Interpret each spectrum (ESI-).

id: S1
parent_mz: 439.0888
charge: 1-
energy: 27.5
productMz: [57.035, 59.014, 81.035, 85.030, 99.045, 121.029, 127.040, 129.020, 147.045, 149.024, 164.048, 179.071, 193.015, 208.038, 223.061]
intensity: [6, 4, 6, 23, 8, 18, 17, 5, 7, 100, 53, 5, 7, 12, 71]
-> Tentative composition C19H19O12-. Confidence 0.69.
Peak formulas, by exact mass: 223.061: C11H11O5-; 208.038: C10H8O5-•; 193.015: C9H5O5-; 179.071: C10H11O3-; 164.048: C9H8O3-•; 149.024: C8H5O3-; 147.045: C9H7O2-; 129.020: C5H5O4-; 127.040: C6H7O3-; 121.029: C7H5O2-; 99.045: C5H7O2-; 85.030: C4H5O2-; 81.035: C5H5O-; 59.014: C2H3O2-; 57.035: C3H5O-

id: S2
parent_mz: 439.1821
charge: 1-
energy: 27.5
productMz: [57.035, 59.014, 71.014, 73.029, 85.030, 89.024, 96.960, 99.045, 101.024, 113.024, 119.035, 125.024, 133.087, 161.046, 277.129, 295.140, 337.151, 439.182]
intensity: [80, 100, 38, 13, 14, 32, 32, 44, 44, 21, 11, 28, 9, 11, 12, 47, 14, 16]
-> Ion C18H31O12-, likely [M-H]- of C18H32O12; structure open. Likely class: Saccharolipids. Confidence 0.99.
Peak formulas, by exact mass: 439.182: C18H31O12- precursor; 337.151: C14H25O9-; 295.140: C12H23O8-; 277.129: C12H21O7-; 161.046: C6H9O5-; 133.087: C6H13O3-; 125.024: C6H5O3-; 119.035: C4H7O4-; 113.024: C5H5O3-; 101.024: C4H5O3-; 99.045: C5H7O2-; 89.024: C3H5O3-; 85.030: C4H5O2-; 73.029: C3H5O2-; 71.014: C3H3O2-; 59.014: C2H3O2-; 57.035: C3H5O-

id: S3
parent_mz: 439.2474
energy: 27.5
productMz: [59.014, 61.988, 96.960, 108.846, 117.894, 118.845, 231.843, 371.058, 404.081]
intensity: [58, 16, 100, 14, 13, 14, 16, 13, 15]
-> Unassigned.

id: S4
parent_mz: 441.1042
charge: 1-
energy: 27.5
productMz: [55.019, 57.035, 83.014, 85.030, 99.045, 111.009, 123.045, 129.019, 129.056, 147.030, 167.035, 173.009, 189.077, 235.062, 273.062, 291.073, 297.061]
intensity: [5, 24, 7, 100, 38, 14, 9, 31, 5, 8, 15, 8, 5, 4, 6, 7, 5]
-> Ion C19H21O12-, likely [M-H]- of C19H22O12; structure open. Confidence 0.99.
Peak formulas, by exact mass: 297.061: C13H13O8-; 291.073: C11H15O9-; 273.062: C11H13O8-; 235.062: C12H11O5-; 189.077: C8H13O5-; 173.009: C6H5O6-; 167.035: C8H7O4-; 147.030: C5H7O5-; 129.056: C6H9O3-; 129.019: C5H5O4-; 123.045: C7H7O2-; 111.009: C5H3O3-; 99.045: C5H7O2-; 85.030: C4H5O2-; 83.014: C4H3O2-; 57.035: C3H5O-; 55.019: C3H3O-

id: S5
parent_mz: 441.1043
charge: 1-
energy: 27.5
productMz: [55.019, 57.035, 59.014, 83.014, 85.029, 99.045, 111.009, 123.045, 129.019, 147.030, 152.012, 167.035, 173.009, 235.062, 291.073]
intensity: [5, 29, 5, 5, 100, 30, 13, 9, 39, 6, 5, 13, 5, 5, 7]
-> Ion C19H21O12-, likely [M-H]- of C19H22O12; structure open. Confidence 0.99.
Peak formulas, by exact mass: 235.062: C12H11O5-; 173.009: C6H5O6-; 167.035: C8H7O4-; 147.030: C5H7O5-; 129.019: C5H5O4-; 123.045: C7H7O2-; 111.009: C5H3O3-; 99.045: C5H7O2-; 85.029: C4H5O2-; 83.014: C4H3O2-; 59.014: C2H3O2-; 57.035: C3H5O-; 55.019: C3H3O-

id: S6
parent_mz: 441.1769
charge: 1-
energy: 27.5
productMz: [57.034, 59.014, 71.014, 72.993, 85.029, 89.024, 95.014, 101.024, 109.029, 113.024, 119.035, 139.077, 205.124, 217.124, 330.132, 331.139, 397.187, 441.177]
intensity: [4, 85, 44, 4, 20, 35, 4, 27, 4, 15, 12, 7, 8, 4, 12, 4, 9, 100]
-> Ion C21H29O10-, likely [M-H]- of C21H30O10; structure open. Likely class: Prenol lipids. Confidence 0.99.
Peak formulas, by exact mass: 441.177: C21H29O10- precursor; 397.187: C20H29O8-; 331.139: C15H23O8-; 330.132: C15H22O8-•; 217.124: C14H17O2-; 205.124: C13H17O2-; 139.077: C8H11O2-; 119.035: C4H7O4-; 113.024: C5H5O3-; 109.029: C6H5O2-; 101.024: C4H5O3-; 95.014: C5H3O2-; 89.024: C3H5O3-; 85.029: C4H5O2-; 72.993: C2HO3-; 71.014: C3H3O2-; 59.014: C2H3O2-; 57.034: C3H5O-
Ranked candidates for C21H30O10 [M-H]-: CC(C=CC1(O)C(C)=CC(=O)CC1(C)COC1OC(CO)C(O)C(O)C1O)=CC(=O)O: 0.47; CC(C=CC1(O)C(COC2OC(CO)C(O)C(O)C2O)=CC(=O)CC1(C)C)=CC(=O)O: 0.11; not listed: 0.42

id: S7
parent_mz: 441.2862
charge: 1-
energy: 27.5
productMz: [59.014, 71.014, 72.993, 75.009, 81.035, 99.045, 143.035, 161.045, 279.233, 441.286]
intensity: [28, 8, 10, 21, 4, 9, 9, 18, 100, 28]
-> The ion is C24H41O7-. Confidence 1.00.
Peak formulas, by exact mass: 441.286: C24H41O7- precursor; 279.233: C18H31O2-; 161.045: C6H9O5-; 143.035: C6H7O4-; 99.045: C5H7O2-; 81.035: C5H5O-; 75.009: C2H3O3-; 72.993: C2HO3-; 71.014: C3H3O2-; 59.014: C2H3O2-

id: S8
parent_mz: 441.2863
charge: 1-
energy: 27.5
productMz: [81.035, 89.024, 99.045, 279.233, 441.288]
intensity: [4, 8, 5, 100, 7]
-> The ion is C24H41O7-. Confidence 1.00.
Peak formulas, by exact mass: 441.288: C24H41O7- precursor; 279.233: C18H31O2-; 99.045: C5H7O2-; 89.024: C3H5O3-; 81.035: C5H5O-

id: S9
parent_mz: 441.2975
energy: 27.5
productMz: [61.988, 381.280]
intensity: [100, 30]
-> Unknown.

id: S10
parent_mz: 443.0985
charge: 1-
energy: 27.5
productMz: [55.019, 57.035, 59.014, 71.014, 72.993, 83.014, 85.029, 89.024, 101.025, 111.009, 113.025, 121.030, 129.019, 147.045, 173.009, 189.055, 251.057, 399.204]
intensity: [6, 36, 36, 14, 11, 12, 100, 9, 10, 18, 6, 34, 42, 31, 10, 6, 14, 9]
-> Ion C22H19O10-, likely [M-H]- of C22H20O10; structure open. Confidence 1.00.
Peak formulas, by exact mass: 251.057: C12H11O6-; 189.055: C11H9O3-; 173.009: C6H5O6-; 147.045: C9H7O2-; 129.019: C5H5O4-; 121.030: C7H5O2-; 113.025: C5H5O3-; 111.009: C5H3O3-; 101.025: C4H5O3-; 89.024: C3H5O3-; 85.029: C4H5O2-; 83.014: C4H3O2-; 72.993: C2HO3-; 71.014: C3H3O2-; 59.014: C2H3O2-; 57.035: C3H5O-; 55.019: C3H3O-

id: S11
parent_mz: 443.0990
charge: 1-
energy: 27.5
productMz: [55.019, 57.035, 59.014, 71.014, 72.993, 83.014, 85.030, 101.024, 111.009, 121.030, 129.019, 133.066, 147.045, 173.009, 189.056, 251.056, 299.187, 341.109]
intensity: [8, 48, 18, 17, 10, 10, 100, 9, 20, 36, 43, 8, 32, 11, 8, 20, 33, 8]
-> Ion C22H19O10-, likely [M-H]- of C22H20O10; structure open. Confidence 0.99.
Peak formulas, by exact mass: 251.056: C12H11O6-; 189.056: C11H9O3-; 173.009: C6H5O6-; 147.045: C9H7O2-; 133.066: C9H9O-; 129.019: C5H5O4-; 121.030: C7H5O2-; 111.009: C5H3O3-; 101.024: C4H5O3-; 85.030: C4H5O2-; 83.014: C4H3O2-; 72.993: C2HO3-; 71.014: C3H3O2-; 59.014: C2H3O2-; 57.035: C3H5O-; 55.019: C3H3O-

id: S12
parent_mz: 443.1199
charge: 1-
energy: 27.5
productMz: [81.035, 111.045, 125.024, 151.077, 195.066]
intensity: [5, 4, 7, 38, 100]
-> Ion C19H23O12-, likely [M-H]- of C19H24O12; structure open. Likely class: Organooxygen compounds. Confidence 0.98.
Peak formulas, by exact mass: 195.066: C10H11O4-; 151.077: C9H11O2-; 125.024: C6H5O3-; 111.045: C6H7O2-; 81.035: C5H5O-

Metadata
Species named by the depositors: Glycine max
Instrument: Q Exactive
Study: Reference metabolome of Glycine max, several tissues, redundant spectra removed
